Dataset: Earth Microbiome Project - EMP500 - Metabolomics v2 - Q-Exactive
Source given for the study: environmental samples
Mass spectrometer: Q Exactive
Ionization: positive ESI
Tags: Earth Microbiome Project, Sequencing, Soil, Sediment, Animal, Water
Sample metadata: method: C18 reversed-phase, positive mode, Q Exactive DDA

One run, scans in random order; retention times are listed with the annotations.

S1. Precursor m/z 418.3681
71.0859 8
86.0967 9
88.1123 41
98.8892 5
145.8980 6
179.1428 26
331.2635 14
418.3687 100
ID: Ion formula C27H48NO2+; adduct and structure open. Confidence 0.99. Eluted at 8.6 min.
Annotated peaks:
418.3687 C27H48NO2+ precursor
331.2635 C22H35O2+ (C5H13N lost)
179.1428 C12H19O+
88.1123 C5H14N+
86.0967 C5H12N+
71.0859 C5H11+

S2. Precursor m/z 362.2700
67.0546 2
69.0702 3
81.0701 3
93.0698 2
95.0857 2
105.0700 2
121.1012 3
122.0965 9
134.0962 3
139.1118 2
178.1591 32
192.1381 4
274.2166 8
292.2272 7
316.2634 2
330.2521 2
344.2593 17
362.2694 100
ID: Ion formula C22H36NO3+; adduct and structure open. Confidence 0.99. Eluted at 7.3 min.
Annotated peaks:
362.2694 C22H36NO3+ precursor
344.2593 C22H34NO2+ (H2O lost)
316.2634 C21H34NO+ (CH2O2 lost)
292.2272 C18H30NO2+ (C4H6O lost)
274.2166 C18H28NO+ (C4H8O2 lost)
192.1381 C12H18NO+ (C10H18O2 lost)
178.1591 C12H20N+ (C10H16O3 lost)
139.1118 C9H15O+
134.0962 C9H12N+
122.0965 C8H12N+
121.1012 C9H13+
105.0700 C8H9+
95.0857 C7H11+
93.0698 C7H9+
81.0701 C6H9+
69.0702 C5H9+
67.0546 C5H7+

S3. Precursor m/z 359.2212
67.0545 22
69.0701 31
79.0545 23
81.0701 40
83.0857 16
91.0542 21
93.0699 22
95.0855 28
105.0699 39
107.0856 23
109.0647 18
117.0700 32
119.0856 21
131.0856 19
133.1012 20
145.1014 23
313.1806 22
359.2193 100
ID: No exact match. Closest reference: 7-ethenyl-1,4a,7-trimethyl-6-oxo-2,3,4,8,8a,9,10,10a-octahydrophenanthrene-1-carboxylic acid, C=CC1(C)CC2CCC3C(C)(C(=O)O)CCCC3(C)C2=CC1=O ([M+H]+ 317.2111), shifted by +42.0106 (+C2H2O). So [M+H]+ of C22H30O4. The link is tentative. Eluted at 7.2 min.
Annotated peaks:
359.2193 C22H31O4+ precursor
119.0856 C9H11+
117.0700 C9H9+
109.0647 C7H9O+
107.0856 C8H11+
105.0699 C8H9+
95.0855 C7H11+
93.0699 C7H9+
91.0542 C7H7+
81.0701 C6H9+
79.0545 C6H7+
69.0701 C5H9+
67.0545 C5H7+

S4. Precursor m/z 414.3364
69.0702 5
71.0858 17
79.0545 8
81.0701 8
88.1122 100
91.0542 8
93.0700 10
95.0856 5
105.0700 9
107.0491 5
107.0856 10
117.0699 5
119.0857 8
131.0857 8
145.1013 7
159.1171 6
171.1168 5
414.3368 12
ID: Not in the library, but it fragments like *NCCCCC with * = one 20:5 acyl chain offset by +42.0106 = +C2H2O. Ion C27H44NO2+, neutral C27H43NO2. The formula is firmer than the structure. Eluted at 6.8 min.
Annotated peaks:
414.3368 C27H44NO2+ precursor
171.1168 C13H15+
159.1171 C12H15+
119.0857 C9H11+
117.0699 C9H9+
107.0856 C8H11+
107.0491 C7H7O+
105.0700 C8H9+
95.0856 C7H11+
93.0700 C7H9+
91.0542 C7H7+
88.1122 C5H14N+
81.0701 C6H9+
79.0545 C6H7+
71.0858 C5H11+
69.0702 C5H9+

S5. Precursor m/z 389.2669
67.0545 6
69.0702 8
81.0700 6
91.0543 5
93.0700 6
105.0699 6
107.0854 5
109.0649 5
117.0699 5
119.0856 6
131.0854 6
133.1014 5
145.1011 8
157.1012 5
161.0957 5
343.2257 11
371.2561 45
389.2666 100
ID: C22H38NaO4+; most likely C22H38O4 as [M+Na]+. No structure assigned. This ion alone may not settle the call. Confidence 0.83. Eluted at 7.5 min.
Annotated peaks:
389.2666 C22H38NaO4+ precursor
371.2561 C22H36NaO3+ (H2O lost)
161.0957 C11H13O+
157.1012 C12H13+
119.0856 C9H11+
117.0699 C9H9+
109.0649 C7H9O+
107.0854 C8H11+
105.0699 C8H9+
93.0700 C7H9+
91.0543 C7H7+
81.0700 C6H9+
69.0702 C5H9+
67.0545 C5H7+

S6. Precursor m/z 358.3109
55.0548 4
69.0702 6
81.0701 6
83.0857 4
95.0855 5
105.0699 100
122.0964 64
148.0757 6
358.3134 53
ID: Lipid FA 16:1 amide of phenethylamine (C24H39NO, [M+H]+), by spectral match. Class: N-acyl amide. Eluted at 8.3 min.
Annotated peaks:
358.3134 C24H40NO+ precursor
148.0757 C9H10NO+
122.0964 C8H12N+
105.0699 C8H9+
95.0855 C7H11+
83.0857 C6H11+
81.0701 C6H9+

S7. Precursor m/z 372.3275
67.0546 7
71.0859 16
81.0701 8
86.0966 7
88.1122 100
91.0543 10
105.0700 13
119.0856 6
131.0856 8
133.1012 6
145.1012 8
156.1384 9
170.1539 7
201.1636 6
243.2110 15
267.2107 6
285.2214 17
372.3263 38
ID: Tentative: *NCCCCC with * = one 20:5 acyl chain (C25H41NO, [M+H]+). The chain is known only by its carbons and double bonds. Eluted at 7.3 min.
Annotated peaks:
372.3263 C25H42NO+ precursor
201.1636 C15H21+ (C10H21NO lost)
170.1539 C10H20NO+
156.1384 C9H18NO+
119.0856 C9H11+
105.0700 C8H9+
91.0543 C7H7+
88.1122 C5H14N+
86.0966 C5H12N+
81.0701 C6H9+
71.0859 C5H11+
67.0546 C5H7+

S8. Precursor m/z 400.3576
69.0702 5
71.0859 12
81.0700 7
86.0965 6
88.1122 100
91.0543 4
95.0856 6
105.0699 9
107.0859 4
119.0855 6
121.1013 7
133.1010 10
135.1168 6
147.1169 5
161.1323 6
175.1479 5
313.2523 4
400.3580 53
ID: Tentative: *NCCCCC with * = one 22:5 acyl chain (C27H45NO, [M+H]+). Eluted at 8.6 min.
Annotated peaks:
400.3580 C27H46NO+ precursor
175.1479 C13H19+
161.1323 C12H17+
147.1169 C11H15+
135.1168 C10H15+
121.1013 C9H13+
119.0855 C9H11+
107.0859 C8H11+
105.0699 C8H9+
95.0856 C7H11+
91.0543 C7H7+
88.1122 C5H14N+
86.0965 C5H12N+
81.0700 C6H9+
71.0859 C5H11+
69.0702 C5H9+

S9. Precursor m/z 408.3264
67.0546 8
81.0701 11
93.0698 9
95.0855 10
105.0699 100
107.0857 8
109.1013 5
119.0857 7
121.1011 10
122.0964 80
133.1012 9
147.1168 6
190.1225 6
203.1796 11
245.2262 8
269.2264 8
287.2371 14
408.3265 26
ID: C28H42NO+; most likely C28H41NO as [M+H]+. No structure assigned. Class: Fatty Acyls. Confidence 0.96. Eluted at 8.4 min.
Annotated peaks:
408.3265 C28H42NO+ precursor
287.2371 C20H31O+ (C8H11N lost)
269.2264 C20H29+ (C8H13NO lost)
245.2262 C18H29+ (C10H13NO lost)
203.1796 C15H23+
190.1225 C12H16NO+
147.1168 C11H15+
122.0964 C8H12N+
121.1011 C9H13+
119.0857 C9H11+
109.1013 C8H13+
107.0857 C8H11+
105.0699 C8H9+
95.0855 C7H11+
93.0698 C7H9+
81.0701 C6H9+
67.0546 C5H7+

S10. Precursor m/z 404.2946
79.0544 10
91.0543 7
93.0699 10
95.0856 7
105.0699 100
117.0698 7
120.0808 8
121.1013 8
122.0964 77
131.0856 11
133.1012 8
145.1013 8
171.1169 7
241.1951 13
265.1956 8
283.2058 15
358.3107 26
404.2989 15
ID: Ion formula probably C28H38NO+. This ion alone may not settle the call. Confidence 0.65. Eluted at 6.9 min.
Annotated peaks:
404.2989 C28H38NO+ precursor
283.2058 C20H27O+ (C8H11N lost)
265.1956 C20H25+ (C8H13NO lost)
241.1951 C18H25+ (C10H13NO lost)
171.1169 C13H15+
122.0964 C8H12N+
121.1013 C9H13+
120.0808 C8H10N+
117.0698 C9H9+
105.0699 C8H9+
95.0856 C7H11+
93.0699 C7H9+
91.0543 C7H7+
79.0544 C6H7+

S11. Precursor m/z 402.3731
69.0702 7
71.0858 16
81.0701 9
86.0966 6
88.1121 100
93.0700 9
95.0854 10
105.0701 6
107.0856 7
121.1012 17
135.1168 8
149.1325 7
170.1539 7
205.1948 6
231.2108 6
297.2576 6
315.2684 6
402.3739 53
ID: C27H48NO+; most likely C27H47NO as [M+H]+. No structure assigned. Confidence 0.91. Eluted at 8.9 min.
Candidates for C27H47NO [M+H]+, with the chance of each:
CCC=CCC=CCC=CCC=CCCCCCCCCC(=O)NCCCCC (in silico): 16%
other: 84%
Annotated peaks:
402.3739 C27H48NO+ precursor
315.2684 C22H35O+ (C5H13N lost)
231.2108 C17H27+ (C10H21NO lost)
205.1948 C15H25+ (C12H23NO lost)
170.1539 C10H20NO+
149.1325 C11H17+
135.1168 C10H15+
121.1012 C9H13+
107.0856 C8H11+
105.0701 C8H9+
95.0854 C7H11+
93.0700 C7H9+
88.1121 C5H14N+
86.0966 C5H12N+
81.0701 C6H9+
71.0858 C5H11+
69.0702 C5H9+

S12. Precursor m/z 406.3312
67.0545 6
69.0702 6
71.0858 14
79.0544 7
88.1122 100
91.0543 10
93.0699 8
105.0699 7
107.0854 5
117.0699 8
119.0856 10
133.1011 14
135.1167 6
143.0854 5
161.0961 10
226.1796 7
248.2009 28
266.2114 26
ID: Ion formula C25H44NO3+; adduct and structure open. Confidence 0.94. Eluted at 6.8 min.
Annotated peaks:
266.2114 C16H28NO2+ (C9H16O lost)
248.2009 C16H26NO+ (C9H18O2 lost)
226.1796 C13H24NO2+ (C12H20O lost)
161.0961 C11H13O+
143.0854 C11H11+
135.1167 C10H15+
119.0856 C9H11+
117.0699 C9H9+
107.0854 C8H11+
105.0699 C8H9+
93.0699 C7H9+
91.0543 C7H7+
88.1122 C5H14N+
79.0544 C6H7+
71.0858 C5H11+
69.0702 C5H9+
67.0545 C5H7+

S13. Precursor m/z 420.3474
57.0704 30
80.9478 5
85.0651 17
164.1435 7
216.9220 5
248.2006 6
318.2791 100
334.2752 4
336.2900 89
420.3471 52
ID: C26H46NO3+; most likely C26H45NO3 as [M+H]+. No structure assigned. Confidence 0.90. Eluted at 8.5 min.
Annotated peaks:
420.3471 C26H46NO3+ precursor
336.2900 C21H38NO2+ (C5H8O lost)
318.2791 C21H36NO+ (C5H10O2 lost)
248.2006 C16H26NO+ (C10H20O2 lost)
164.1435 C11H18N+
85.0651 C5H9O+
57.0704 C4H9+

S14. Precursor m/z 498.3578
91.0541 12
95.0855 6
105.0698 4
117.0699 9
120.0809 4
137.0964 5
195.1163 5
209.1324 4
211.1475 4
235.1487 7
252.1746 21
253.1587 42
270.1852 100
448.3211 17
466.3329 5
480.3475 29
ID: Ion formula C31H48NO4+; adduct and structure open. Confidence 0.97. Eluted at 7.1 min.
Annotated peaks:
480.3475 C31H46NO3+ (H2O lost)
466.3329 C30H44NO3+ (CH4O lost)
448.3211 C30H42NO2+ (CH6O2 lost)
270.1852 C18H24NO+
253.1587 C18H21O+
252.1746 C18H22N+
235.1487 C18H19+
211.1475 C16H19+
209.1324 C16H17+
195.1163 C15H15+
137.0964 C9H13O+
120.0809 C8H10N+
117.0699 C9H9+
105.0698 C8H9+
95.0855 C7H11+
91.0541 C7H7+

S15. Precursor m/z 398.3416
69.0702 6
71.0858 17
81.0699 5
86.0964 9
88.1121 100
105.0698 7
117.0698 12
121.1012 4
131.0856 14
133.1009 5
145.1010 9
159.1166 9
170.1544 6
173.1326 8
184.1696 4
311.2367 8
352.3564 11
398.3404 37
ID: C27H43NO, [M+H]+: *NCCCCC with * = one 22:6 acyl chain or an isomer (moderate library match). Eluted at 7.4 min.
Annotated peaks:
398.3404 C27H44NO+ precursor
173.1326 C13H17+
159.1166 C12H15+
121.1012 C9H13+
117.0698 C9H9+
105.0698 C8H9+
88.1121 C5H14N+
86.0964 C5H12N+
81.0699 C6H9+
71.0858 C5H11+
69.0702 C5H9+

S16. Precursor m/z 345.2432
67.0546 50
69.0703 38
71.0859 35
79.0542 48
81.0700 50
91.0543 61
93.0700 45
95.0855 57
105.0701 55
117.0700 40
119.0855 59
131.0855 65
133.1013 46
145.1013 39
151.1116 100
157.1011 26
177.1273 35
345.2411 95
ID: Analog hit: FA 20:4;O | [M+H-H2O]+ | delta +42.0106 | +C2H2O. Ion formula C22H33O3+. The scaffold is a hypothesis. Eluted at 8.0 min.
Annotated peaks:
345.2411 C22H33O3+ precursor
177.1273 C12H17O+ (C10H16O2 lost)
157.1011 C12H13+ (C10H20O3 lost)
151.1116 C10H15O+ (C12H18O2 lost)
119.0855 C9H11+
117.0700 C9H9+
105.0701 C8H9+
95.0855 C7H11+
93.0700 C7H9+
91.0543 C7H7+
81.0700 C6H9+
79.0542 C6H7+
71.0859 C5H11+
69.0703 C5H9+
67.0546 C5H7+
